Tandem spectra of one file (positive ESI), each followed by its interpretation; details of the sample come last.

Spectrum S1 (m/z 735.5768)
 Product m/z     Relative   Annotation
     381.289            4
     380.286           23
     379.282          100 C21H40NaO4+
     378.306            7
     377.303           24 C22H42NaO3+
Assignment: Composition C42H80NaO8+; not identified further. Likely class: Glycerolipids. (p = 0.95). Eluted at 300 s.

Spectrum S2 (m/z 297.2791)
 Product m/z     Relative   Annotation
     266.256            5
     265.254           33 C18H33O+ (loss of CH4O)
     248.246           11
     247.242           44 C18H31+ (loss of CH6O2)
     223.205            4
     209.194            6
     206.198            4
     205.195           12
     195.174           10 C13H23O+ (loss of C6H14O)
     191.180           19
     181.160           11 C12H21O+ (loss of C7H16O)
     179.178            5
     177.164           26
     167.143           11 C11H19O+ (loss of C8H18O)
     165.164            6 C12H21+ (loss of C7H16O2)
     164.150            7
     163.148           41 C12H19+ (loss of C7H18O2)
     153.128           19 C10H17O+ (loss of C9H20O)
     152.153            3
     151.149            7
     150.137           10
     149.132          100 C11H17+ (loss of C8H20O2)
Assignment: Ion C19H37O2+, likely [M+H]+ of C19H36O2; structure open. Likely class: Fatty Acyls. (p = 0.96). Eluted at 263 s.

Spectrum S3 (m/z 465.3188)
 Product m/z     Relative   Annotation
     465.319          100 C25H46NaO6+ (precursor)
     338.239            3
     337.235           16 C18H34NaO4+ (loss of C7H12O2)
     266.144            5
     265.141           38 C13H22NaO4+
Assignment: Ion C25H46NaO6+, likely [M+Na]+ of C25H46O6; structure open. (p = 0.94). Eluted at 347 s.

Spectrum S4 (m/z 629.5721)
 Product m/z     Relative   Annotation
     298.281           20
     297.278          100  C19H37O2+
     266.257           13
     265.252           60   C18H33O+
     248.246            9
     247.242           49    C18H31+
     241.215            3
     227.201            4
     195.174            3
     191.178            5
     181.158            3
     177.163            6    C13H21+
     167.143            4
     163.147            8    C12H19+
     153.127            7   C10H17O+
     151.147            4
     149.134           10
Assignment: Composition C38H77O6+; not identified further. Likely class: Fatty Acyls. (p = 0.99). Eluted at 265 s.

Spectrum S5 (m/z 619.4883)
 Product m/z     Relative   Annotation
     558.015           10
     540.005           30
     477.988            9
     475.993            6
     455.989            6
     415.972            4
     413.976            3
     393.971            6
     340.241            3
     339.238           10
     323.251            5
     322.243           19
     321.240          100 C18H34NaO3+
Assignment: Composition C36H68NaO6+; not identified further. (p = 0.90). Eluted at 166 s.

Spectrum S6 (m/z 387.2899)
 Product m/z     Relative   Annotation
     370.285           33
     369.280          100 C25H37O2+ (loss of H2O)
     337.253           17 C24H33O+ (loss of CH6O2)
     325.146            9
     319.245           14
     259.167           10
     255.208           12
     255.171           10
     254.202           15   C19H26+•
     240.181            9
     239.180           12 C18H23+ (loss of C7H16O3)
     237.162           14
     229.158           12
     227.181           20
     227.143           37 C16H19O+ (loss of C9H20O2)
     213.164           34 C16H21+ (loss of C9H18O3)
     211.145           17
     209.134           15
     199.149           36
     183.118           13
     173.132           16    C13H17+
     171.116           21    C13H15+
     161.135           18
     159.116           19    C12H15+
     157.103           20
     154.985           13
     147.116           23    C11H15+
     145.100           27
Assignment: [M+H-2H2O]+ of C25H42O5: Cholic Acid, Methyl Ester, COC(=O)CCC(C)C1CCC2C3C(O)CC4CC(O)CCC4(C)C3CC(O)C12C, or an isomer much like it. Likely class: Steroids and steroid derivatives. (p = 0.92). Eluted at 112 s.
Ranked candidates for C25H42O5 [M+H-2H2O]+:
  Cholic Acid, Methyl Ester, COC(=O)CCC(C)C1CCC2C3C(O)CC4CC(O)CCC4(C)C3CC(O)C12C, p=44%
  something else, p=56%

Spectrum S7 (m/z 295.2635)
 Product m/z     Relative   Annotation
     264.240            7
     263.237           37 C18H31O+ (loss of CH4O)
     246.232           14
     245.227           68 C18H29+ (loss of CH6O2)
     221.226            6 C16H29+ (loss of C3H6O2)
     219.211           13 C16H27+ (loss of C3H8O2)
     203.179           12
     193.158            9
     189.164           25
     181.158           13 C12H21O+ (loss of C7H14O)
     179.180           11 C13H23+ (loss of C6H12O2)
     179.143           10 C12H19O+ (loss of C7H16O)
     177.163            8 C13H21+ (loss of C6H14O2)
     175.148           41
     167.142            6 C11H19O+ (loss of C8H16O)
     165.163           12 C12H21+ (loss of C7H14O2)
     165.127           11 C11H17O+ (loss of C8H18O)
     163.148           42 C12H19+ (loss of C7H16O2)
     162.136            9
     161.133           74 C12H17+ (loss of C7H18O2)
     153.128            9
     151.148           15 C11H19+ (loss of C8H16O2)
     151.112           24 C10H15O+ (loss of C9H20O)
     150.138            6
     149.132           49 C11H17+ (loss of C8H18O2)
     148.120           11
     147.116          100 C11H15+ (loss of C8H20O2)
     145.101            7 C11H13+ (loss of C8H22O2)
Assignment: Ion C19H35O2+, likely [M+H]+ of C19H34O2; structure open. Likely class: Fatty Acyls. (p = 0.93). Eluted at 237 s.

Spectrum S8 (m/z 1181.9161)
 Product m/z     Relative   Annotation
     555.441            6
     374.277            4
     373.274           17  C24H37O3+
     357.270            3
     356.267           26
     355.264          100  C24H35O2+
     337.253            3
Assignment: Composition C72H125O12+; not identified further. (p = 0.92). Eluted at 316 s.
Ranked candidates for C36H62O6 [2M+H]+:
  cholic acid-C12:0, CCCCCCCCCCCC(=O)OC1CCC2(C)C(C1)CC(O)C1C2CC(O)C2(C)C(C(C)CCC(=O)O)CCC12, p=30%
  something else, p=70%

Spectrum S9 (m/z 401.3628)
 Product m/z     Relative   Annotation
     399.273           61
     360.300            6
     357.230            6
     342.257            6
     341.253            7
     339.219            7
     323.269            5
     317.146            6
     283.263           11 C18H35O2+ (loss of C6H14O2)
     275.149            5
     257.143            9
     255.213            6
     255.121            7
     253.145            5
     221.151           17
     220.198            6
     219.193           24
     202.191           18
     201.185          100  C12H25O2+
     184.178            6
     183.174           32   C12H23O+
     183.065            7
     165.161            5
     163.149            7    C12H19+
     159.135            5
     150.136            5
     149.134            5
     147.118            5
Assignment: Composition C24H49O4+; not identified further. (p = 0.97). Eluted at 184 s.

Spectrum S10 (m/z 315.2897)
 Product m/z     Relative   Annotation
     266.257            6
     265.252           41 C18H33O+ (loss of CH6O2)
     248.245           12
     247.242          100 C18H31+ (loss of CH8O3)
     227.201            6 C14H27O2+ (loss of C5H12O)
     223.208           13
     209.190            7
     206.203            3
     205.195            8
     195.175            9
     191.179           35
     181.158           11
     179.180            4
     178.167            5
     177.162           32
     167.143           12 C11H19O+ (loss of C8H20O2)
     165.162            8
     163.149           58 C12H19+ (loss of C7H20O3)
     157.120            3
     154.130            4
     153.130           20
     151.148           14 C11H19+ (loss of C8H20O3)
     150.134           13
     149.133           93 C11H17+ (loss of C8H22O3)
     149.062            4
Assignment: Ion C19H39O3+, likely [M+H]+ of C19H38O3; structure open. Likely class: Fatty Acyls. (p = 0.99). Eluted at 264 s.

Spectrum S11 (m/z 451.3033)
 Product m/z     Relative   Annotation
     451.303          100 C24H44NaO6+ (precursor)
     449.322            2
     339.238            1
     338.240            7
     337.235           35 C18H34NaO4+ (loss of C6H10O2)
     269.135            1
     252.129            4
     251.125           20 C12H20NaO4+
     155.069            1 C6H12NaO3+
Assignment: Ion C24H44NaO6+, likely [M+Na]+ of C24H44O6; structure open. Likely class: Fatty Acyls. (p = 0.99). Eluted at 301 s.

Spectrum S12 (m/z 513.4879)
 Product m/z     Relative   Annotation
     511.395            5
     511.347            7
     511.248            6
     510.346            4
     221.112            5
     220.200            5
     219.198           27
     212.205            4
     207.101            5
     202.186           15
     201.185          100  C12H25O2+
     181.083            6
     170.119            4
     163.147           11
     161.132            4    C12H17+
     151.037            4
Assignment: Composition C32H65O4+; not identified further. (p = 0.93). Eluted at 331 s.

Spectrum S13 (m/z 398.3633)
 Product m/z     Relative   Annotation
     216.196           10 C12H26NO2+ (loss of C12H22O)
     201.186            5 C12H25O2+ (loss of C12H23NO)
     199.189           16
     198.186          100  C12H24NO+
     183.175            4
     182.164            4
     181.159           45   C12H21O+
     164.152            6
     163.148           48    C12H19+
     156.173            5
     156.137            3
Assignment: Ion C24H48NO3+, likely [M+H]+ of C24H47NO3; structure open. Likely class: Fatty Acyls. (p = 0.94). Eluted at 330 s.
Ranked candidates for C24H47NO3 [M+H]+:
  12-(dodecanoylamino)dodecanoic acid, CCCCCCCCCCCC(=O)NCCCCCCCCCCCC(=O)O, p=13%
  CCCCCCCCCCCC(=O)OC(CCCCCCCCC)CC(N)=O (in silico), p=8%
  something else, p=79%

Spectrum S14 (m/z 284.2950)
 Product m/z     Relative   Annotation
     284.295          100 C18H38NO+ (precursor)
     243.252           10
     242.248           63 C15H32NO+ (loss of C3H6)
     201.204            3
     200.201           15 C12H26NO+ (loss of C6H12)
     182.191            3 C12H24N+ (loss of C6H14O)
Assignment: Ion C18H38NO+, likely [M+H]+ of C18H37NO; structure open. Likely class: Fatty Acyls. (p = 0.94). Eluted at 286 s.

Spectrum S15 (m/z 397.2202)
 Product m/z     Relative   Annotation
     397.220          100 C19H34NaO7+ (precursor)
     395.279            4
     341.094           29
     339.239            6
     337.212            5
     322.236            4
     321.239           12
     319.196            5
     296.298            6
     270.140            8
     269.136           37 C12H22NaO5+ (loss of C7H12O2)
     266.145           13
     265.141           72 C13H22NaO4+ (loss of C6H12O3)
     165.072            5
     155.068            7 C6H12NaO3+
     152.062            6
     149.130            5
Assignment: Ion C19H34NaO7+, likely [M+Na]+ of C19H34O7; structure open. (p = 0.95). Eluted at 141 s.
Ranked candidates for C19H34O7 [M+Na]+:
  CCC(C)C(O)C(=O)OC(C(=O)OC(C(=O)OC)C(C)CC)C(C)CC (in silico), p=14%
  something else, p=86%

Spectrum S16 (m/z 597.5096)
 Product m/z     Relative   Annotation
     595.388           12
     355.212           16
     339.216           13
     283.263           36  C18H35O2+
     281.247           32  C18H33O2+
     265.251           36
     264.241           19
     263.236          100   C18H31O+
     247.242           20    C18H31+
     246.232            9
     245.227           59
     221.227           21    C16H29+
     209.077           12
     193.158           14   C13H21O+
     189.164           10    C14H21+
     185.154           10  C11H21O2+
     181.159           15   C12H21O+
     179.179           16    C13H23+
     179.144           18   C12H19O+
     175.149           22    C13H19+
     165.163           11    C12H21+
     165.127           21   C11H17O+
     163.148           13    C12H19+
     161.134           12
     153.128           15   C10H17O+
     151.111           14   C10H15O+
     149.133           12    C11H17+
     147.117           16    C11H15+
Assignment: Composition C36H69O6+; not identified further. Likely class: Fatty Acyls. (p = 0.99). Eluted at 172 s.

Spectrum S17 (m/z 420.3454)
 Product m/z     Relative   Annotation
     420.346          100 C24H47NNaO3+ (precursor)
     333.204            1
     241.217            8 C15H29O2+ (loss of C9H18NNaO)
     220.168            4 C12H23NNaO+
     219.135            4 C12H20NaO2+
     198.184            2
     196.095            1 C8H15NNaO3+
     193.088            1
     163.074            4
Assignment: Ion C24H47NNaO3+, likely [M+Na]+ of C24H47NO3; structure open. Likely class: Fatty Acyls. This ion alone may not settle the call. (p = 0.92). Eluted at 331 s.

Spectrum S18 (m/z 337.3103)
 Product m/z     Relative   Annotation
     264.240            9
     263.237           38 C18H31O+ (loss of C4H10O)
     246.230           13
     245.227           85
     221.226           13 C16H29+ (loss of C6H12O2)
     219.211           15 C16H27+ (loss of C6H14O2)
     207.173           11
     203.180           11
     193.159           12 C13H21O+ (loss of C9H20O)
     189.164           25
     181.159           13 C12H21O+ (loss of C10H20O)
     179.181           13
     179.143           19 C12H19O+ (loss of C10H22O)
     177.164            6 C13H21+ (loss of C9H20O2)
     176.152            8
     175.148           52 C13H19+ (loss of C9H22O2)
     167.144           12
     165.164           13 C12H21+ (loss of C10H20O2)
     165.128           20 C11H17O+ (loss of C11H24O)
     163.148           39 C12H19+ (loss of C10H22O2)
     162.136           10
     161.133           78 C12H17+ (loss of C10H24O2)
     153.128            7 C10H17O+ (loss of C12H24O)
     151.148           19 C11H19+ (loss of C11H22O2)
     151.111           31 C10H15O+ (loss of C12H26O)
     149.132           48 C11H17+ (loss of C11H24O2)
     148.120           10
     147.117          100 C11H15+ (loss of C11H26O2)
Assignment: Ion C22H41O2+, likely [M+H]+ of C22H40O2; structure open. Likely class: Fatty Acyls. (p = 0.97). Eluted at 301 s.

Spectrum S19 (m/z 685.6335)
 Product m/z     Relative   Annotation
     355.265            9
     326.315            9
     325.311           42  C21H41O2+
     284.268           16
     283.263          100  C18H35O2+
     266.256           14
     265.253           68   C18H33O+
     248.246            7
     247.243           26
     227.200            8  C14H27O2+
     213.186            7  C13H25O2+
     209.190            5   C14H25O+
     199.170            6
     195.175            6
     191.178            5
     185.153            7  C11H21O2+
     181.158            8   C12H21O+
     177.164            6    C13H21+
     171.138           10  C10H19O2+
     167.143            8   C11H19O+
     163.148            5    C12H19+
     157.123            6   C9H17O2+
     153.127            7   C10H17O+
     149.132            4    C11H17+
Assignment: Composition C42H85O6+; not identified further. Likely class: Fatty Acyls. (p = 0.91). Eluted at 300 s.

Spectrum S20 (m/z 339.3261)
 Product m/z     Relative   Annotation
     266.258            4
     265.252           23 C18H33O+ (loss of C4H10O)
     248.247           10
     247.242           52
     223.207            3
     209.189           13
     209.079            5
     205.194            7
     196.180            3
     195.174           10 C13H23O+ (loss of C9H20O)
     192.183            5
     191.179           22
     181.157           11
     179.175            4
     178.165            5
     177.164           34 C13H21+ (loss of C9H22O2)
     169.160            3
     168.147            4
     167.144           21 C11H19O+ (loss of C11H24O)
     165.166            3
     164.150            4
     163.148           52 C12H19+ (loss of C10H24O2)
     157.121            4
     154.129            5
     153.128           42 C10H17O+ (loss of C12H26O)
     151.149            6
     150.135            8
     149.132          100 C11H17+ (loss of C11H26O2)
Assignment: Ion C22H43O2+, likely [M+H]+ of C22H42O2; structure open. Likely class: Fatty Acyls. (p = 0.97). Eluted at 324 s.

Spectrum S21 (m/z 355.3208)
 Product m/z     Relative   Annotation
     263.237           42
     254.203            8
     246.229           14
     245.227           82
     219.210           11
     213.163           10
     207.176           11
     203.179            9
     193.159           14 C13H21O+ (loss of C9H22O2)
     189.164           24 C14H21+ (loss of C8H22O3)
     181.158           16 C12H21O+ (loss of C10H22O2)
     179.180           17 C13H23+ (loss of C9H20O3)
     179.143           18 C12H19O+ (loss of C10H24O2)
     177.163           10
     175.148           39 C13H19+ (loss of C9H24O3)
     167.143           11 C11H19O+ (loss of C11H24O2)
     165.164           13 C12H21+ (loss of C10H22O3)
     165.127           20 C11H17O+ (loss of C11H26O2)
     163.148           30 C12H19+ (loss of C10H24O3)
     162.137            9
     161.133           80 C12H17+ (loss of C10H26O3)
     159.117           15 C12H15+ (loss of C10H28O3)
     157.103            9
     151.148           18    C11H19+
     151.112           32   C10H15O+
     149.132           41    C11H17+
     147.117          100    C11H15+
     145.101           20    C11H13+
Assignment: Ion C22H43O3+, likely [M+H]+ of C22H42O3; structure open. Likely class: Fatty Acyls. (p = 0.98). Eluted at 302 s.

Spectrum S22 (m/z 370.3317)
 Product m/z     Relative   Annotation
     368.426           24
     355.262            5
     324.328            3
     299.062           10
     286.009            6
     285.009           22
     283.031            5
     282.055            3
     281.051            5
     268.977           11
     266.996           10
     223.093            3
     200.201            3
     189.167            5
     188.165           17 C10H22NO2+ (loss of C12H22O)
     183.174            4 C12H23O+ (loss of C10H21NO2)
     171.157           12
     170.154          100  C10H20NO+
     154.131            4
     153.127           67   C10H17O+
Assignment: Composition C22H44NO3+; not identified further. Likely class: Fatty Acyls. (p = 0.98). Eluted at 288 s.
Ranked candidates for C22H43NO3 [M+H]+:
  [(3R)-1-amino-1-oxodecan-3-yl] dodecanoate, CCCCCCCCCCCC(=O)OC(CCCCCCC)CC(N)=O, p=30%
  something else, p=70%

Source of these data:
Instrument: maXis
Run details: run type: standard; method: LC-MS/MS, maXis Q-ToF, positive mode; material: synthetic acyl ester mixture with fatty acid C12:0
Title: Synthetic mixtures of acyl esters
Keywords: acyl esters, lipid
Repository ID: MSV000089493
